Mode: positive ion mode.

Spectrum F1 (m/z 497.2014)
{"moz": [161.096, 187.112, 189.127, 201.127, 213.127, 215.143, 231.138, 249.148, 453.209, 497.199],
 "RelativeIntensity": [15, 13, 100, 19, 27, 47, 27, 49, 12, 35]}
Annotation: The ion is C24H33O11+. Observed at 204 s.
Fragment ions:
  497.199: C24H33O11+ precursor
  249.148: C15H21O3+
  231.138: C15H19O2+
  215.143: C15H19O+
  213.127: C15H17O+
  201.127: C14H17O+
  189.127: C13H17O+
  187.112: C13H15O+
  161.096: C11H13O+

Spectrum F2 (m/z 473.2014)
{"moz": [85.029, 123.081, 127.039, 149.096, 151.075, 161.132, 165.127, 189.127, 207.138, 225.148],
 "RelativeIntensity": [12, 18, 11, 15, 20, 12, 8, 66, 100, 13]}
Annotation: The ion is C22H33O11+. Observed at 208 s.
Fragment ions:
  225.148: C13H21O3+
  207.138: C13H19O2+
  189.127: C13H17O+
  165.127: C11H17O+
  161.132: C12H17+
  151.075: C9H11O2+
  149.096: C10H13O+
  127.039: C6H7O3+
  123.081: C8H11O+
  85.029: C4H5O2+

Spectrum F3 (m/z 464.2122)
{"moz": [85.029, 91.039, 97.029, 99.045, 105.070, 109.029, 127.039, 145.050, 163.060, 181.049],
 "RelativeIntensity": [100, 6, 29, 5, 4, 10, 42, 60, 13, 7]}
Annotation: C20H34NO11+; most likely C20H30O11 as [M+NH4]+. No structure assigned. Likely class: Organooxygen compounds. Observed at 182 s.
Ranked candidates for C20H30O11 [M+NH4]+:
  OCC1OC(OCC2OC(OCCc3ccccc3)C(O)C(O)C2O)C(O)C(O)C1O 13%
  Phenethyl sophoroside, OCC1OC(OC2C(OCCc3ccccc3)OC(CO)C(O)C2O)C(O)C(O)C1O 7%
  other 80%
Fragment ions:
  181.049: C9H9O4+
  163.060: C6H11O5+
  145.050: C6H9O4+
  127.039: C6H7O3+
  109.029: C6H5O2+
  105.070: C8H9+
  99.045: C5H7O2+
  97.029: C5H5O2+
  91.039: C3H7O3+
  85.029: C4H5O2+

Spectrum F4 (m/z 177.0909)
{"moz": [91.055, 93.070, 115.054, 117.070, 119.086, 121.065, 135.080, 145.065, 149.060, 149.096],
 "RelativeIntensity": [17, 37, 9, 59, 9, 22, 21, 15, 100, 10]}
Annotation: The ion is C11H13O2+. May be an in-source fragment. Observed at 209 s.
Fragment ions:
  149.096: C10H13O+ (CO lost)
  149.060: C9H9O2+ (C2H4 lost)
  145.065: C10H9O+ (CH4O lost)
  135.080: C9H11O+ (C2H2O lost)
  121.065: C8H9O+ (C3H4O lost)
  119.086: C9H11+ (C2H2O2 lost)
  117.070: C9H9+ (C2H4O2 lost)
  115.054: C9H7+ (C2H6O2 lost)
  93.070: C7H9+ (C4H4O2 lost)
  91.055: C7H7+ (C4H6O2 lost)

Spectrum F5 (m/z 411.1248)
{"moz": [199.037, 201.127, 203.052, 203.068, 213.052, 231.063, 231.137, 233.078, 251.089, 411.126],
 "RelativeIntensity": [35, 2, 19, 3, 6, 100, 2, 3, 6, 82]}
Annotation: C17H24NaO10+; most likely C17H24O10 as [M+Na]+. No structure assigned. Observed at 199 s.
Ranked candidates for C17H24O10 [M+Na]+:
  COC(=O)C1=COC(OC2OC(CO)C(O)C(O)C2O)C2C1=CCC2(C)O 10%
  other 90%
Fragment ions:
  411.126: C17H24NaO10+ precursor
  251.089: C11H16NaO5+
  231.063: C11H12NaO4+
  213.052: C11H10NaO3+
  203.052: C6H12NaO6+
  199.037: C10H8NaO3+

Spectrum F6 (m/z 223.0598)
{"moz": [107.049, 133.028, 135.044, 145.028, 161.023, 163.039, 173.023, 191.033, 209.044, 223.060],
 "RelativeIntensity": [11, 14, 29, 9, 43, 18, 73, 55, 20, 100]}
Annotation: The ion is C11H11O5+. Observed at 195 s.
Fragment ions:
  223.060: C11H11O5+ precursor
  191.033: C10H7O4+ (CH4O lost)
  163.039: C9H7O3+ (C2H4O2 lost)
  161.023: C9H5O3+ (C2H6O2 lost)
  145.028: C9H5O2+ (C2H6O3 lost)
  135.044: C8H7O2+ (C3H4O3 lost)
  133.028: C8H5O2+ (C3H6O3 lost)
  107.049: C7H7O+

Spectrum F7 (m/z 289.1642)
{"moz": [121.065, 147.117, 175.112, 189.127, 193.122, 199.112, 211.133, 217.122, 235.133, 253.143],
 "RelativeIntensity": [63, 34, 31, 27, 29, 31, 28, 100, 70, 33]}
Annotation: C14H25O6+; most likely C14H24O6 as [M+H]+. No structure assigned. Observed at 201 s.
Ranked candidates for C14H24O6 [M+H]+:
  3,10-dihydroxy-4,9-dimethyldodec-6-enedioic acid, CC(CC=CCC(C)C(O)CC(=O)O)C(O)CC(=O)O 30%
  other 70%
Fragment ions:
  235.133: C14H19O3+ (3 H2O lost)
  217.122: C14H17O2+ (H8O4 lost)
  211.133: C12H19O3+ (C2H6O3 lost)
  199.112: C14H15O+ (H10O5 lost)
  193.122: C12H17O2+ (C2H8O4 lost)
  189.127: C13H17O+
  175.112: C12H15O+
  147.117: C11H15+
  121.065: C8H9O+

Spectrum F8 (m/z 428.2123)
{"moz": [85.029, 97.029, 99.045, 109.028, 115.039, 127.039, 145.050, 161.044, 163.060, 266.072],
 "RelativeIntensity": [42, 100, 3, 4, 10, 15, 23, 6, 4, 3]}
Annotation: Best ion formula, uncertain: C17H34NO11+. Observed at 185 s.
Fragment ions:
  161.044: C6H9O5+
  145.050: C6H9O4+
  127.039: C6H7O3+
  115.039: C5H7O3+
  109.028: C6H5O2+
  97.029: C5H5O2+
  85.029: C4H5O2+

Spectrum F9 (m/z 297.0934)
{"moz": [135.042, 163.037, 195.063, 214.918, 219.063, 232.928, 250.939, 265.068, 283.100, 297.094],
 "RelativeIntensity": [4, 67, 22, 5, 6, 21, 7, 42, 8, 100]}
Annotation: C12H18NaO7+; most likely C12H18O7 as [M+Na]+. No structure assigned. Observed at 186 s.
Fragment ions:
  297.094: C12H18NaO7+ precursor
  219.063: C10H12NaO4+ (C2H6O3 lost)
  195.063: C8H12NaO4+
  163.037: C7H8NaO3+
  135.042: C6H8NaO2+

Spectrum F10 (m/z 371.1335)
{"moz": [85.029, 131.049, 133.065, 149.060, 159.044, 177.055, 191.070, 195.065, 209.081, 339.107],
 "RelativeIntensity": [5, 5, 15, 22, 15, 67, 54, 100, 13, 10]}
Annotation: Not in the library, but it fragments like Dehydrologanin (COC(=O)C1=COC(OC2OC(CO)C(O)C(O)C2O)C2C(C)C(=O)CC12) offset by -18.0106 = -H2O. That gives C17H23O9+. The scaffold is a hypothesis. Observed at 187 s.
Fragment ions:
  339.107: C16H19O8+ (CH4O lost)
  209.081: C11H13O4+
  195.065: C10H11O4+
  191.070: C11H11O3+
  177.055: C10H9O3+
  159.044: C10H7O2+
  149.060: C9H9O2+
  133.065: C9H9O+
  131.049: C9H7O+

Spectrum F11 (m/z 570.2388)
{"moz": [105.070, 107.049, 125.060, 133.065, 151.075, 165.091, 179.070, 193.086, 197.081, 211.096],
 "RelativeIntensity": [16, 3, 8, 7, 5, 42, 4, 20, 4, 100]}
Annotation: C23H40NO15+; most likely C23H36O15 as [M+NH4]+. No structure assigned. Observed at 194 s.
Fragment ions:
  211.096: C11H15O4+
  197.081: C10H13O4+
  193.086: C11H13O3+
  165.091: C10H13O2+
  151.075: C9H11O2+
  133.065: C9H9O+
  125.060: C7H9O2+
  105.070: C8H9+

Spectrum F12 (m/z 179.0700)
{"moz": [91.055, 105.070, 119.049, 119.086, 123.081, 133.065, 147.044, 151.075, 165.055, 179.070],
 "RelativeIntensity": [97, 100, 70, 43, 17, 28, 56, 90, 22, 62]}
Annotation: The ion is C10H11O3+. Observed at 192 s.
Fragment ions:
  179.070: C10H11O3+ precursor
  165.055: C9H9O3+ (CH2 lost)
  151.075: C9H11O2+ (CO lost)
  147.044: C9H7O2+ (CH4O lost)
  133.065: C9H9O+ (CH2O2 lost)
  123.081: C8H11O+ (C2O2 lost)
  119.049: C8H7O+ (C2H4O2 lost)
  105.070: C8H9+ (C2H2O3 lost)
  91.055: C7H7+ (C3H4O3 lost)

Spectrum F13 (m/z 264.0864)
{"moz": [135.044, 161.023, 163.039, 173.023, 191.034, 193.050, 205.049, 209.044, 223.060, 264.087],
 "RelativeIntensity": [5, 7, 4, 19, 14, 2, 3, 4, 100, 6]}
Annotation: The ion is C13H14NO5+. Another ion of the same compound would help confirm this. Observed at 196 s.
Fragment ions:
  264.087: C13H14NO5+ precursor
  223.060: C11H11O5+ (C2H3N lost)
  209.044: C10H9O5+ (C3H5N lost)
  191.034: C10H7O4+ (C3H7NO lost)
  163.039: C9H7O3+
  161.023: C9H5O3+
  135.044: C8H7O2+

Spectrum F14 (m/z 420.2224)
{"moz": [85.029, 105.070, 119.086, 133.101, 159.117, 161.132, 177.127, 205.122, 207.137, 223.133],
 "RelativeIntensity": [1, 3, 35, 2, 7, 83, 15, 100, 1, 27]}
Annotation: C19H34NO9+; most likely C19H30O9 as [M+NH4]+. No structure assigned. Observed at 193 s.
Fragment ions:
  223.133: C13H19O3+
  205.122: C13H17O2+
  177.127: C12H17O+
  161.132: C12H17+
  159.117: C12H15+
  119.086: C9H11+

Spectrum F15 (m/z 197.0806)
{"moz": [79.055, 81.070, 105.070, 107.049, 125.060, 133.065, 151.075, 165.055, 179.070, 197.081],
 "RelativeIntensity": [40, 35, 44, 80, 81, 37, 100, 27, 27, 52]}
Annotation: C10H13O4+; most likely C10H12O4 as [M+H]+. No structure assigned. Observed at 196 s.
Fragment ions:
  197.081: C10H13O4+ precursor
  179.070: C10H11O3+ (H2O lost)
  165.055: C9H9O3+ (CH4O lost)
  151.075: C9H11O2+ (CH2O2 lost)
  133.065: C9H9O+ (CH2O2 + H2O lost)
  125.060: C7H9O2+ (C3H4O2 lost)
  107.049: C7H7O+ (C3H6O3 lost)
  105.070: C8H9+ (C2H4O4 lost)
  81.070: C6H9+
  79.055: C6H7+

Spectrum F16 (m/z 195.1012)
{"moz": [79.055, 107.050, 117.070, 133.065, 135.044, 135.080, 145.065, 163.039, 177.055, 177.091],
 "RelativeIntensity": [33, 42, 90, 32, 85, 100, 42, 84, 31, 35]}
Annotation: The ion is C11H15O3+. Observed at 188 s.
Fragment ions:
  177.091: C11H13O2+ (H2O lost)
  145.065: C10H9O+ (CH6O2 lost)
  135.080: C9H11O+ (C2H4O2 lost)
  135.044: C8H7O2+ (C3H8O lost)
  133.065: C9H9O+ (C2H6O2 lost)
  117.070: C9H9+ (C2H6O3 lost)
  107.050: C7H7O+ (C4H8O2 lost)
  79.055: C6H7+

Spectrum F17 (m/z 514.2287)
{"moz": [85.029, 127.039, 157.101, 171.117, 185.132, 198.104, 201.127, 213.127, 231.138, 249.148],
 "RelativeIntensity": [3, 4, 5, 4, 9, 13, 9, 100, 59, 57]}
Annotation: C24H36NO11+; most likely C24H32O11 as [M+NH4]+. No structure assigned. Observed at 208 s.
Fragment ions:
  249.148: C15H21O3+
  231.138: C15H19O2+
  213.127: C15H17O+
  201.127: C14H17O+
  198.104: C14H14O+•
  185.132: C14H17+
  157.101: C12H13+
  127.039: C6H7O3+

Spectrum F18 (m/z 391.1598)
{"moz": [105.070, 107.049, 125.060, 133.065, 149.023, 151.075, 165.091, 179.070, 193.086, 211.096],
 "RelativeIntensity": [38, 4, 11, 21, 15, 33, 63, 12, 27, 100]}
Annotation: C17H27O10+; most likely C17H26O10 as [M+H]+. No structure assigned. Observed at 193 s.
Ranked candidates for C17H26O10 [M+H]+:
  Mussaenoside, COC(=O)C1=COC(OC2OC(CO)C(O)C(O)C2O)C2C1CCC2(C)O 17%
  COC(=O)C1COC(OC2OC(CO)C(O)C(O)C2O)C2C(CO)=CCC12 8%
  COC(=O)C1COC(=O)C2C(C)CC(OC3OC(CO)C(O)C(O)C3O)C12 5%
  COC(=O)C1=COC(OCC2OC(O)C(O)C(O)C2O)C2C1CCC2(C)O 5%
  other 65%
Fragment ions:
  211.096: C11H15O4+
  193.086: C11H13O3+
  179.070: C10H11O3+
  165.091: C10H13O2+
  151.075: C9H11O2+
  149.023: C8H5O3+
  133.065: C9H9O+
  125.060: C7H9O2+
  105.070: C8H9+

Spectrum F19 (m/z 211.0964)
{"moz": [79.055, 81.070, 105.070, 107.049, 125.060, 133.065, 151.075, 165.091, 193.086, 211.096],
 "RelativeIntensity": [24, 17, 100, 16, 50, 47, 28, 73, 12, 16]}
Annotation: The ion is C11H15O4+. Observed at 209 s.
Ranked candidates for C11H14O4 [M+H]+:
  COC(=O)C1CC=CC2(C)COC(=O)C12 4%
  COC(=O)C1CC=CC2C(C)OC(=O)C12 3%
  COC(=O)C1COC(=O)C2=C(C)CCC21 (in silico) 3%
  other 90%
Fragment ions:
  211.096: C11H15O4+ precursor
  193.086: C11H13O3+ (H2O lost)
  165.091: C10H13O2+ (CH2O2 lost)
  151.075: C9H11O2+ (C2H4O2 lost)
  133.065: C9H9O+ (C2H6O3 lost)
  125.060: C7H9O2+ (C4H6O2 lost)
  107.049: C7H7O+
  105.070: C8H9+
  81.070: C6H9+
  79.055: C6H7+

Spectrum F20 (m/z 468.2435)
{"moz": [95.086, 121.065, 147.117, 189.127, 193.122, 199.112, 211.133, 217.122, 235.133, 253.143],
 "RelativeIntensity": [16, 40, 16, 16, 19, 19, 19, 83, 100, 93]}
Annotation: C20H38NO11+; most likely C20H34O11 as [M+NH4]+. No structure assigned. Observed at 201 s.
Fragment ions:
  235.133: C14H19O3+
  217.122: C14H17O2+
  211.133: C12H19O3+
  199.112: C14H15O+
  193.122: C12H17O2+
  189.127: C13H17O+
  147.117: C11H15+
  121.065: C8H9O+
  95.086: C7H11+

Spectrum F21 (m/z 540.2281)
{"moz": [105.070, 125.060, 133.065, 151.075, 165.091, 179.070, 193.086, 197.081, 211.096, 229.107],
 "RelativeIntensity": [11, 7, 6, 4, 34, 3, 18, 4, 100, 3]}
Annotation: C22H38NO14+; most likely C22H34O14 as [M+NH4]+. No structure assigned. Likely class: Prenol lipids. Observed at 192 s.
Fragment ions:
  211.096: C11H15O4+
  193.086: C11H13O3+
  165.091: C10H13O2+
  133.065: C9H9O+
  125.060: C7H9O2+
  105.070: C8H9+

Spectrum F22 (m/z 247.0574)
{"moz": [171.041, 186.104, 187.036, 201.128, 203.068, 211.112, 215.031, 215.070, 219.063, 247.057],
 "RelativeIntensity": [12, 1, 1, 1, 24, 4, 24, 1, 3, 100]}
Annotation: C11H12NaO5+; most likely C11H12O5 as [M+Na]+. No structure assigned. Observed at 192 s.
Fragment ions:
  247.057: C11H12NaO5+ precursor
  219.063: C10H12NaO4+ (CO lost)
  215.031: C10H8NaO4+ (CH4O lost)
  203.068: C10H12NaO3+ (CO2 lost)
  187.036: C9H8NaO3+ (C2H4O2 lost)
  171.041: C9H8NaO2+ (C2H4O3 lost)

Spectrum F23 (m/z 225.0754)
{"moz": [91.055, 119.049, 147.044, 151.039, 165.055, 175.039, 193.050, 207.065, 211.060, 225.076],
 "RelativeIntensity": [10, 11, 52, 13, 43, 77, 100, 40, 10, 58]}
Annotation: The ion is C11H13O5+. Observed at 204 s.
Fragment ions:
  225.076: C11H13O5+ precursor
  211.060: C10H11O5+ (CH2 lost)
  207.065: C11H11O4+ (H2O lost)
  193.050: C10H9O4+ (CH4O lost)
  175.039: C10H7O3+ (CH6O2 lost)
  165.055: C9H9O3+ (C2H4O2 lost)
  151.039: C8H7O3+ (C3H6O2 lost)
  147.044: C9H7O2+ (C2H6O3 lost)
  119.049: C8H7O+
  91.055: C7H7+

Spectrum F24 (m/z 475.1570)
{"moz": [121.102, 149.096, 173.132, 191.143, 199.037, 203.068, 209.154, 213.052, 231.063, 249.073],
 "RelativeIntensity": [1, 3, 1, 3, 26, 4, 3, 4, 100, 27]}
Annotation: The ion is C22H28NaO10+. Observed at 203 s.
Ranked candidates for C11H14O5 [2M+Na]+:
  Genipin, COC(=O)C1=COC(O)C2C(CO)=CCC12 30%
  other 70%
Fragment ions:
  249.073: C11H14NaO5+
  231.063: C11H12NaO4+
  213.052: C11H10NaO3+
  203.068: C10H12NaO3+
  199.037: C10H8NaO3+

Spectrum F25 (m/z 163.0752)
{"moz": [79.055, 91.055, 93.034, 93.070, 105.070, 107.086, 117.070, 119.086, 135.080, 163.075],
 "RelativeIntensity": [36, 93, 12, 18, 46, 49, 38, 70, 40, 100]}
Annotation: The ion is C10H11O2+. Observed at 191 s.
Fragment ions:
  163.075: C10H11O2+ precursor
  135.080: C9H11O+ (CO lost)
  119.086: C9H11+ (CO2 lost)
  117.070: C9H9+ (CH2O2 lost)
  107.086: C8H11+ (C2O2 lost)
  105.070: C8H9+ (C2H2O2 lost)
  93.070: C7H9+ (C3H2O2 lost)
  93.034: C6H5O+ (C4H6O lost)
  91.055: C7H7+ (C3H4O2 lost)
  79.055: C6H7+ (C4H4O2 lost)

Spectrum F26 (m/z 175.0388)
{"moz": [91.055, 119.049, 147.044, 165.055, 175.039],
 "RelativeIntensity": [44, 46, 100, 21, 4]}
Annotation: The ion is C10H7O3+. Observed at 192 s.
Fragment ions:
  175.039: C10H7O3+ precursor
  147.044: C9H7O2+ (CO lost)
  119.049: C8H7O+ (C2O2 lost)
  91.055: C7H7+ (C3O3 lost)

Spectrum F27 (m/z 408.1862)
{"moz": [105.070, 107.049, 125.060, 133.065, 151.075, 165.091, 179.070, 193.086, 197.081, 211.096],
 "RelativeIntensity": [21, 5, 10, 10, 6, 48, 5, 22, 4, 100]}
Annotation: C17H30NO10+; most likely C17H26O10 as [M+NH4]+. No structure assigned. Observed at 196 s.
Ranked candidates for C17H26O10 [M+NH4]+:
  Mussaenoside, COC(=O)C1=COC(OC2OC(CO)C(O)C(O)C2O)C2C1CCC2(C)O 13%
  COC(=O)C1COC(OC2OC(CO)C(O)C(O)C2O)C2C(CO)=CCC12 9%
  other 78%
Fragment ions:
  211.096: C11H15O4+
  193.086: C11H13O3+
  179.070: C10H11O3+
  165.091: C10H13O2+
  151.075: C9H11O2+
  133.065: C9H9O+
  125.060: C7H9O2+
  107.049: C7H7O+
  105.070: C8H9+

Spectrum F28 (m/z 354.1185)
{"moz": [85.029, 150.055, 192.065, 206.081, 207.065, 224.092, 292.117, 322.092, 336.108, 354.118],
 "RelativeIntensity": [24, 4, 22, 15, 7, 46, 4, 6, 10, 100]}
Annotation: The ion is C16H20NO8+. Observed at 185 s.
Fragment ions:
  354.118: C16H20NO8+ precursor
  336.108: C16H18NO7+ (H2O lost)
  322.092: C15H16NO7+ (CH4O lost)
  224.092: C11H14NO4+
  207.065: C11H11O4+
  206.081: C11H12NO3+
  192.065: C10H10NO3+
  150.055: C8H8NO2+
  85.029: C4H5O2+

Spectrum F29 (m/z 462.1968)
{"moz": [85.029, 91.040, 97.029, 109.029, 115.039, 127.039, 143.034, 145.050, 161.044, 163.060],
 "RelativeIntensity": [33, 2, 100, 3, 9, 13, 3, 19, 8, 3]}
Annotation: C20H32NO11+; most likely C20H28O11 as [M+NH4]+. No structure assigned. Observed at 190 s.
Fragment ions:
  161.044: C6H9O5+
  145.050: C6H9O4+
  127.039: C6H7O3+
  115.039: C5H7O3+
  97.029: C5H5O2+
  85.029: C4H5O2+

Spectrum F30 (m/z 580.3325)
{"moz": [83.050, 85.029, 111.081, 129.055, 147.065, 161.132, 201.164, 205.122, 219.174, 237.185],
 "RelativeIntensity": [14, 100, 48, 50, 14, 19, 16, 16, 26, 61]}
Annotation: C27H50NO12+; most likely C27H46O12 as [M+NH4]+. No structure assigned. Observed at 209 s.
Fragment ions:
  237.185: C15H25O2+
  219.174: C15H23O+
  205.122: C13H17O2+
  201.164: C15H21+
  161.132: C12H17+
  147.065: C6H11O4+
  129.055: C6H9O3+
  111.081: C7H11O+
  85.029: C4H5O2+
  83.050: C5H7O+

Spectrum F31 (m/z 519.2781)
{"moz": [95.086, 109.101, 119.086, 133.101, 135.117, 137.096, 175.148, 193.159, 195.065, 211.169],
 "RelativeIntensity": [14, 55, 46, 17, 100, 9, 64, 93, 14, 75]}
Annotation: C25H43O11+; most likely C25H42O11 as [M+H]+. No structure assigned. Observed at 208 s.
Fragment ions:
  211.169: C13H23O2+
  195.065: C10H11O4+
  193.159: C13H21O+
  175.148: C13H19+
  137.096: C9H13O+
  135.117: C10H15+
  133.101: C10H13+
  119.086: C9H11+
  109.101: C8H13+
  95.086: C7H11+

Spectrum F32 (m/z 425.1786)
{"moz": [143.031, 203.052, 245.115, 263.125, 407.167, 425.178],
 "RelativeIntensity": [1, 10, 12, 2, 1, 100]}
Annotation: C19H30NaO9+; most likely C19H30O9 as [M+Na]+. No structure assigned. Observed at 191 s.
Fragment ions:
  425.178: C19H30NaO9+ precursor
  407.167: C19H28NaO8+ (H2O lost)
  263.125: C13H20NaO4+
  245.115: C13H18NaO3+
  203.052: C6H12NaO6+
  143.031: C4H8NaO4+

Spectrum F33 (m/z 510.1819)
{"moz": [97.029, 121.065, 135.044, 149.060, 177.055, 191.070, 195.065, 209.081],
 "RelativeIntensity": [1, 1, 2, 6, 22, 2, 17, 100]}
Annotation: C20H32NO14+; most likely C20H28O14 as [M+NH4]+. No structure assigned. Likely class: Prenol lipids. Observed at 183 s.
Ranked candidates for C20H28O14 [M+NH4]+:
  COC(=O)C1=COC(OC2OC(COC(=O)CC(=O)O)C(O)C(O)C2O)C2C1C(O)CC2(C)O (in silico) 13%
  other 87%
Fragment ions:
  209.081: C11H13O4+
  195.065: C10H11O4+
  177.055: C10H9O3+
  149.060: C9H9O2+

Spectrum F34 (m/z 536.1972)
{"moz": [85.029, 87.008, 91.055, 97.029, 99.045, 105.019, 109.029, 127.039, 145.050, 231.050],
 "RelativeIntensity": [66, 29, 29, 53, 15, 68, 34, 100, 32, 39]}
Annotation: C22H34NO14+; most likely C22H30O14 as [M+NH4]+. No structure assigned. Observed at 184 s.
Fragment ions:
  231.050: C9H11O7+
  145.050: C6H9O4+
  127.039: C6H7O3+
  109.029: C6H5O2+
  105.019: C3H5O4+
  99.045: C5H7O2+
  97.029: C5H5O2+
  91.055: C7H7+
  87.008: C3H3O3+
  85.029: C4H5O2+

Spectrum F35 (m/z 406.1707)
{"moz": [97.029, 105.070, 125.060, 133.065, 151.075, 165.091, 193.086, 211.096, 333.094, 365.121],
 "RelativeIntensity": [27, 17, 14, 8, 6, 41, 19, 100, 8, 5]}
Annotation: C17H28NO10+; most likely C17H24O10 as [M+NH4]+. No structure assigned. Observed at 204 s.
Fragment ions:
  211.096: C11H15O4+
  193.086: C11H13O3+
  165.091: C10H13O2+
  151.075: C9H11O2+
  133.065: C9H9O+
  125.060: C7H9O2+
  105.070: C8H9+
  97.029: C5H5O2+

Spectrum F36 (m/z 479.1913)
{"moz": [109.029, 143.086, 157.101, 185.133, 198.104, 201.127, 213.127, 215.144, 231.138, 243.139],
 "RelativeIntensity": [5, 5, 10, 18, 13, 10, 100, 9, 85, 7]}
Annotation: The ion is C24H31O10+. Observed at 207 s.
Fragment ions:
  243.139: C16H19O2+
  231.138: C15H19O2+
  215.144: C15H19O+
  213.127: C15H17O+
  201.127: C14H17O+
  198.104: C14H14O+•
  185.133: C14H17+
  157.101: C12H13+
  143.086: C11H11+
  109.029: C6H5O2+

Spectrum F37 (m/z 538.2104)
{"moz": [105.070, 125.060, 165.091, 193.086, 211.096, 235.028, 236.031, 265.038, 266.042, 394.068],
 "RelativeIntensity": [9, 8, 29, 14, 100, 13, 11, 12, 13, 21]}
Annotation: C22H36NO14+; most likely C22H32O14 as [M+NH4]+. No structure assigned. Observed at 199 s.
Fragment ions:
  211.096: C11H15O4+
  193.086: C11H13O3+
  165.091: C10H13O2+
  125.060: C7H9O2+
  105.070: C8H9+

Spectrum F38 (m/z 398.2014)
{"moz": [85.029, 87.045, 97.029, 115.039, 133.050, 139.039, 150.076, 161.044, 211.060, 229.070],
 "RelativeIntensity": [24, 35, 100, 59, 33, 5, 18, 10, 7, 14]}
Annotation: C16H32NO10+; most likely C16H28O10 as [M+NH4]+. No structure assigned. Observed at 193 s.
Fragment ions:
  211.060: C10H11O5+
  161.044: C6H9O5+
  150.076: C5H12NO4+
  139.039: C7H7O3+
  133.050: C5H9O4+
  115.039: C5H7O3+
  97.029: C5H5O2+
  87.045: C4H7O2+
  85.029: C4H5O2+

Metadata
Source: Stachytarpheta cayennensis
Acquired on: Q Exactive
Run details: latitude and longitude as deposited: 21.64 N, 158.05 W; method: C18 reverse phase, positive mode, Q Exactive; extract: methanol-water (4:1); material: plant
Data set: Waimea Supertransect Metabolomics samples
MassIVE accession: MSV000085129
